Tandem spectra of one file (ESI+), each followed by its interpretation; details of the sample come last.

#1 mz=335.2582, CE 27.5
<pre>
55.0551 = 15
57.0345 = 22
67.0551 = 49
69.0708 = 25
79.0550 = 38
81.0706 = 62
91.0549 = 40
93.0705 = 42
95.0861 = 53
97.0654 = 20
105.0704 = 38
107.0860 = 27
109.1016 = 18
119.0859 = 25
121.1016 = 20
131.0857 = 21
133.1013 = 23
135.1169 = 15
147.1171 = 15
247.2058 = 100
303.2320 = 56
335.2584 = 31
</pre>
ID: The ion is C21H35O3+. (p = 1.00).
Peak formulas, by exact mass: 335.2584 = precursor; 303.2320 = C20H31O2+ loss of CH4O; 247.2058 = C17H27O+ loss of C4H8O2; 147.1171 = C11H15+ loss of C10H20O3; 135.1169 = C10H15+; 133.1013 = C10H13+; 131.0857 = C10H11+; 121.1016 = C9H13+; 119.0859 = C9H11+; 109.1016 = C8H13+; 107.0860 = C8H11+; 105.0704 = C8H9+; 97.0654 = C6H9O+; 95.0861 = C7H11+; 93.0705 = C7H9+; 91.0549 = C7H7+; 81.0706 = C6H9+; 79.0550 = C6H7+; 69.0708 = C5H9+; 67.0551 = C5H7+; 57.0345 = C3H5O+; 55.0551 = C4H7+

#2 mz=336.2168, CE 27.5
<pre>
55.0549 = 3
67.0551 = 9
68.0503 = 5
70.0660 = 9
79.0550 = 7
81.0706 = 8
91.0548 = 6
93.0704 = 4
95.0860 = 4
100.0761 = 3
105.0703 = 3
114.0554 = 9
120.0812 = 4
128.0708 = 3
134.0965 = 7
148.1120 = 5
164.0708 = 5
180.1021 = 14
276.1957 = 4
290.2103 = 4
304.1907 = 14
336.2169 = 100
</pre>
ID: The ion is C19H30NO4+. (p = 0.99).
Peak formulas, by exact mass: 336.2169 = precursor; 304.1907 = C18H26NO3+ loss of CH4O; 276.1957 = C17H26NO2+ loss of C2H4O2; 180.1021 = C10H14NO2+ loss of C9H16O2; 164.0708 = C9H10NO2+ loss of C10H20O2; 148.1120 = C10H14N+ loss of C9H16O4; 134.0965 = C9H12N+; 128.0708 = C6H10NO2+; 120.0812 = C8H10N+; 114.0554 = C5H8NO2+; 105.0703 = C8H9+; 100.0761 = C5H10NO+; 95.0860 = C7H11+; 93.0704 = C7H9+; 91.0548 = C7H7+; 81.0706 = C6H9+; 79.0550 = C6H7+; 70.0660 = C4H8N+; 68.0503 = C4H6N+; 67.0551 = C5H7+; 55.0549 = C4H7+

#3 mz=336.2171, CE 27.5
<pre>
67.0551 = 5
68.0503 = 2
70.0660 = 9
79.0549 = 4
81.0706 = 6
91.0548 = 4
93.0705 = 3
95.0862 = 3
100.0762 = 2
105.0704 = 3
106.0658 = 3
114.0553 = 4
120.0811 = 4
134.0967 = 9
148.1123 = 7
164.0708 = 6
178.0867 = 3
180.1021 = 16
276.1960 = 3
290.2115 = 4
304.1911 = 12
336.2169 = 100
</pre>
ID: The ion is C19H30NO4+. (p = 0.99).
Peak formulas, by exact mass: 336.2169 = precursor; 304.1911 = C18H26NO3+ loss of CH4O; 290.2115 = C18H28NO2+ loss of CH2O2; 276.1960 = C17H26NO2+ loss of C2H4O2; 180.1021 = C10H14NO2+ loss of C9H16O2; 178.0867 = C10H12NO2+ loss of C9H18O2; 164.0708 = C9H10NO2+ loss of C10H20O2; 148.1123 = C10H14N+ loss of C9H16O4; 134.0967 = C9H12N+; 120.0811 = C8H10N+; 114.0553 = C5H8NO2+; 106.0658 = C7H8N+; 105.0704 = C8H9+; 100.0762 = C5H10NO+; 95.0862 = C7H11+; 93.0705 = C7H9+; 91.0548 = C7H7+; 81.0706 = C6H9+; 79.0549 = C6H7+; 70.0660 = C4H8N+; 68.0503 = C4H6N+; 67.0551 = C5H7+

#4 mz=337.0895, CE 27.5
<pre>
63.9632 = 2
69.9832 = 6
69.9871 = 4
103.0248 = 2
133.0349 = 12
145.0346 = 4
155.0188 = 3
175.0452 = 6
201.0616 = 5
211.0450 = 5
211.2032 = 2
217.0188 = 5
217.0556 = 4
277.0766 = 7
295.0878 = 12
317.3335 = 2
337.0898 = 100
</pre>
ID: No annotation.

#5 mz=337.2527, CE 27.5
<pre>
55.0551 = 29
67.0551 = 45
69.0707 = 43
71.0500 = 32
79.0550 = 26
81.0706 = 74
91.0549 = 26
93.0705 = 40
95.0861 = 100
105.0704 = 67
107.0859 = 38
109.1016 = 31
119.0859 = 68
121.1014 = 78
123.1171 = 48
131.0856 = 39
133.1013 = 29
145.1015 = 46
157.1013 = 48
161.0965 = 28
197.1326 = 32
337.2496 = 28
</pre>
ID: Tentative composition C24H33O+. (p = 0.77).
Peak formulas, by exact mass: 197.1326 = C15H17+ loss of C9H16O; 161.0965 = C11H13O+ loss of C13H20; 157.1013 = C12H13+ loss of C12H20O; 145.1015 = C11H13+ loss of C13H20O; 133.1013 = C10H13+; 131.0856 = C10H11+; 123.1171 = C9H15+; 121.1014 = C9H13+; 119.0859 = C9H11+; 109.1016 = C8H13+; 107.0859 = C8H11+; 105.0704 = C8H9+; 95.0861 = C7H11+; 93.0705 = C7H9+; 91.0549 = C7H7+; 81.0706 = C6H9+; 79.0550 = C6H7+; 71.0500 = C4H7O+; 69.0707 = C5H9+; 67.0551 = C5H7+; 55.0551 = C4H7+

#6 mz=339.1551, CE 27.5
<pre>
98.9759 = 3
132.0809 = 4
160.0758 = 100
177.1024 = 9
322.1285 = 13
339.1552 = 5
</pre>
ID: C16H23N2O6+; most likely C16H22N2O6 as [M+H]+. No structure assigned. (p = 0.98).
Possible structures for C16H22N2O6 [M+H]+ (probability): NCCc1c[nH]c2ccc(OC3OC(CO)C(O)C(O)C3O)cc12 (in silico) 0.09; NCCc1cn(C2CC(O)C(O)C(O)(CO)O2)c2ccc(O)cc12 0.03; NCCc1c[nH]c2cc(OC3OC(CO)C(O)C(O)C3O)ccc12 (in silico) 0.03; not listed 0.85
Peak formulas, by exact mass: 339.1552 = precursor; 177.1024 = C10H13N2O+ loss of C6H10O5; 160.0758 = C10H10NO+ loss of C6H13NO5

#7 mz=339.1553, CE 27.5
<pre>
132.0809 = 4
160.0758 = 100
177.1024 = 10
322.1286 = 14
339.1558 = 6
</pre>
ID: The ion is C16H23N2O6+. (p = 1.00).
Peak formulas, by exact mass: 339.1558 = precursor; 322.1286 = C16H20NO6+ loss of NH3; 177.1024 = C10H13N2O+ loss of C6H10O5; 160.0758 = C10H10NO+ loss of C6H13NO5; 132.0809 = C9H10N+

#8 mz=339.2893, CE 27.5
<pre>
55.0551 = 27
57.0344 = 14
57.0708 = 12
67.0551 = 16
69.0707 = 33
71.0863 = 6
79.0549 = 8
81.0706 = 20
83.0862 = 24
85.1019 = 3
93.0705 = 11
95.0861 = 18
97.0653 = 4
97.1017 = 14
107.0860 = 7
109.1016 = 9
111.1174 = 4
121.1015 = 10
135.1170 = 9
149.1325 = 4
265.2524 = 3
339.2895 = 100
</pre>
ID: C21H39O3+; most likely C21H40O4 as [M+H-H2O]+. No structure assigned. Likely class: Glycerolipids. (p = 0.98).
Peak formulas, by exact mass: 339.2895 = precursor; 265.2524 = C18H33O+ loss of C3H6O2; 149.1325 = C11H17+ loss of C10H22O3; 135.1170 = C10H15+; 121.1015 = C9H13+; 111.1174 = C8H15+; 109.1016 = C8H13+; 107.0860 = C8H11+; 97.1017 = C7H13+; 97.0653 = C6H9O+; 95.0861 = C7H11+; 93.0705 = C7H9+; 85.1019 = C6H13+; 83.0862 = C6H11+; 81.0706 = C6H9+; 79.0549 = C6H7+; 71.0863 = C5H11+; 69.0707 = C5H9+; 67.0551 = C5H7+; 57.0708 = C4H9+; 57.0344 = C3H5O+; 55.0551 = C4H7+

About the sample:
Source given for the study: Broussonetia papyrifera
Instrument: Q Exactive
Data set: Reference metabolome of Broussonetia papyrifera, several tissues, redundant spectra removed
